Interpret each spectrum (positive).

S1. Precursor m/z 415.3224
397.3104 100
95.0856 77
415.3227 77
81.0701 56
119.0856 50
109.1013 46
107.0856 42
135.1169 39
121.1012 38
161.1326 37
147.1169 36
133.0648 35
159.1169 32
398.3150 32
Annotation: The ion is C27H43O3+. Retention time: 301 s.
Peaks: 415.3227 precursor | 397.3104 C27H41O2+ (H2O lost) | 161.1326 C12H17+ | 159.1169 C12H15+ | 147.1169 C11H15+ | 135.1169 C10H15+ | 133.0648 C9H9O+ | 121.1012 C9H13+ | 119.0856 C9H11+ | 109.1013 C8H13+ | 107.0856 C8H11+ | 95.0856 C7H11+ | 81.0701 C6H9+

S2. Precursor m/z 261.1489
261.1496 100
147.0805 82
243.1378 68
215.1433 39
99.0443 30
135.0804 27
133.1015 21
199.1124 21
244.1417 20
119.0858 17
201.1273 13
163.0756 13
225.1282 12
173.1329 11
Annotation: The ion is C16H21O3+. Retention time: 303 s.
Peaks: 261.1496 precursor | 243.1378 C16H19O2+ (H2O lost) | 225.1282 C16H17O+ (2 H2O lost) | 215.1433 C15H19O+ (CH2O2 lost) | 201.1273 C14H17O+ (C2H4O2 lost) | 199.1124 C14H15O+ (C2H6O2 lost) | 173.1329 C13H17+ (C3H4O3 lost) | 163.0756 C10H11O2+ (C6H10O lost) | 147.0805 C10H11O+ | 135.0804 C9H11O+ | 133.1015 C10H13+ | 119.0858 C9H11+ | 99.0443 C5H7O2+

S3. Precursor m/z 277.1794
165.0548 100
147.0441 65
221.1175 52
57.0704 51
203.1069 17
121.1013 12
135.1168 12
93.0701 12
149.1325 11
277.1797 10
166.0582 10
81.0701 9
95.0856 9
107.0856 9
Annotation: The ion is C17H25O3+. Likely class: Cinnamic acids and derivatives. Retention time: 304 s.
Peaks: 277.1797 precursor | 221.1175 C13H17O3+ (C4H8 lost) | 203.1069 C13H15O2+ (C4H10O lost) | 165.0548 C9H9O3+ | 149.1325 C11H17+ | 147.0441 C9H7O2+ | 135.1168 C10H15+ | 121.1013 C9H13+ | 107.0856 C8H11+ | 95.0856 C7H11+ | 93.0701 C7H9+ | 81.0701 C6H9+ | 57.0704 C4H9+

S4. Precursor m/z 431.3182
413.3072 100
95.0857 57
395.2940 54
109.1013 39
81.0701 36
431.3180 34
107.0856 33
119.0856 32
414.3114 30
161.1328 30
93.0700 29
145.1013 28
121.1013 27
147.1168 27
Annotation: The ion is C27H43O4+. Likely class: Steroids and steroid derivatives. Retention time: 304 s.
Peaks: 431.3180 precursor | 413.3072 C27H41O3+ (H2O lost) | 395.2940 C27H39O2+ (2 H2O lost) | 161.1328 C12H17+ | 147.1168 C11H15+ | 145.1013 C11H13+ | 121.1013 C9H13+ | 119.0856 C9H11+ | 109.1013 C8H13+ | 107.0856 C8H11+ | 95.0857 C7H11+ | 93.0700 C7H9+ | 81.0701 C6H9+

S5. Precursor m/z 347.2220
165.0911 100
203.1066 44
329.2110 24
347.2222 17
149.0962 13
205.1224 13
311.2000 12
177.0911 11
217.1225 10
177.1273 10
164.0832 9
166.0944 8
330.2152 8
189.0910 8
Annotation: Likely formula C21H30O4 ([M+H]+, ion C21H31O4+). Retention time: 308 s.
Peaks: 347.2222 precursor | 329.2110 C21H29O3+ (H2O lost) | 311.2000 C21H27O2+ (2 H2O lost) | 217.1225 C14H17O2+ | 205.1224 C13H17O2+ | 203.1066 C13H15O2+ | 189.0910 C12H13O2+ | 177.1273 C12H17O+ | 177.0911 C11H13O2+ | 165.0911 C10H13O2+ | 149.0962 C10H13O+
Chance of each structure for C21H30O4 [M+H]+: Cc1c(C)c2c(c(C)c1O)C=CC(C)(CCCC(C)CCC(=O)O)O2 (in silico) (0.13) | something else (0.87)

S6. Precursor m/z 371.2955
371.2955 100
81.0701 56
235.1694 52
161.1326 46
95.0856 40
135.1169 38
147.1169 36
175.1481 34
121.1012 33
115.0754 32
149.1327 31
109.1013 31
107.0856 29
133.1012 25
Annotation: The ion is C25H39O2+. Likely class: Steroids and steroid derivatives. Retention time: 308 s.
Peaks: 371.2955 precursor | 235.1694 C15H23O2+ | 175.1481 C13H19+ | 161.1326 C12H17+ | 149.1327 C11H17+ | 147.1169 C11H15+ | 135.1169 C10H15+ | 133.1012 C10H13+ | 121.1012 C9H13+ | 115.0754 C6H11O2+ | 109.1013 C8H13+ | 107.0856 C8H11+ | 95.0856 C7H11+ | 81.0701 C6H9+

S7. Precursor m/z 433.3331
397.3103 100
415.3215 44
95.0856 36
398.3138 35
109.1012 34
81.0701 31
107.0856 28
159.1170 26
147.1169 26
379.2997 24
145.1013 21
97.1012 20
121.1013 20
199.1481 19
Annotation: The ion is C27H45O4+. Likely class: Steroids and steroid derivatives. Retention time: 311 s.
Peaks: 415.3215 C27H43O3+ (H2O lost) | 397.3103 C27H41O2+ (2 H2O lost) | 379.2997 C27H39O+ (3 H2O lost) | 199.1481 C15H19+ | 159.1170 C12H15+ | 147.1169 C11H15+ | 145.1013 C11H13+ | 121.1013 C9H13+ | 109.1012 C8H13+ | 107.0856 C8H11+ | 97.1012 C7H13+ | 95.0856 C7H11+ | 81.0701 C6H9+

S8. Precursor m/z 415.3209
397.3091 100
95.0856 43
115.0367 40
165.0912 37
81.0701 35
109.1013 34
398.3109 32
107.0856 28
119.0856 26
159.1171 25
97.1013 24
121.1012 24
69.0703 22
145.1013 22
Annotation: The ion is C27H43O3+. Likely class: Steroids and steroid derivatives. Retention time: 313 s.
Peaks: 397.3091 C27H41O2+ (H2O lost) | 165.0912 C10H13O2+ | 159.1171 C12H15+ | 145.1013 C11H13+ | 121.1012 C9H13+ | 119.0856 C9H11+ | 109.1013 C8H13+ | 107.0856 C8H11+ | 97.1013 C7H13+ | 95.0856 C7H11+ | 81.0701 C6H9+ | 69.0703 C5H9+

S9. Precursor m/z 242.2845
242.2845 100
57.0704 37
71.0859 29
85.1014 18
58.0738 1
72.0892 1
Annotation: The ion is C16H36N+. Likely class: Organonitrogen compounds. Retention time: 316 s.
Peaks: 242.2845 precursor | 85.1014 C6H13+ | 71.0859 C5H11+ | 57.0704 C4H9+

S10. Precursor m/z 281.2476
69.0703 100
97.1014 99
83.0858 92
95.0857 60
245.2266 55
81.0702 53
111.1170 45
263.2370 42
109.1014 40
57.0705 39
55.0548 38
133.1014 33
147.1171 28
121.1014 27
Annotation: The ion is C18H33O2+. Likely class: Fatty Acyls. Retention time: 318 s.
Peaks: 263.2370 C18H31O+ (H2O lost) | 245.2266 C18H29+ (2 H2O lost) | 147.1171 C11H15+ | 133.1014 C10H13+ | 121.1014 C9H13+ | 111.1170 C8H15+ | 109.1014 C8H13+ | 97.1014 C7H13+ | 95.0857 C7H11+ | 83.0858 C6H11+ | 81.0702 C6H9+ | 69.0703 C5H9+ | 57.0705 C4H9+ | 55.0548 C4H7+

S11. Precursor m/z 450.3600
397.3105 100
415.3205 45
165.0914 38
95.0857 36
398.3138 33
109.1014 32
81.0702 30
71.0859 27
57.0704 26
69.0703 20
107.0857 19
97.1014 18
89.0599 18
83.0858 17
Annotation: C27H48NO4+ fits the precursor and fragments; [M+NH4]+ of C27H44O4. Structure not assigned. Retention time: 325 s.
Peaks: 415.3205 C27H43O3+ (H2O + NH3 lost) | 397.3105 C27H41O2+ (2 H2O + NH3 lost) | 165.0914 C10H13O2+ | 109.1014 C8H13+ | 107.0857 C8H11+ | 97.1014 C7H13+ | 95.0857 C7H11+ | 83.0858 C6H11+ | 81.0702 C6H9+ | 71.0859 C5H11+ | 69.0703 C5H9+ | 57.0704 C4H9+

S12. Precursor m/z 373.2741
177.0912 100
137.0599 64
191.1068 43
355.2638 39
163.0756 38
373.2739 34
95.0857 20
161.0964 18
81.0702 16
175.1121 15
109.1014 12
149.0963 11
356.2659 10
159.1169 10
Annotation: The ion is C24H37O3+. Retention time: 326 s.
Peaks: 373.2739 precursor | 355.2638 C24H35O2+ (H2O lost) | 191.1068 C12H15O2+ | 177.0912 C11H13O2+ | 175.1121 C12H15O+ | 163.0756 C10H11O2+ | 161.0964 C11H13O+ | 159.1169 C12H15+ | 149.0963 C10H13O+ | 137.0599 C8H9O2+ | 109.1014 C8H13+ | 95.0857 C7H11+ | 81.0702 C6H9+

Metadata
Organism: Rattus norvegicus
Instrument: Q Exactive
This injection: material: feces
Data set: ONR RatStudy
MassIVE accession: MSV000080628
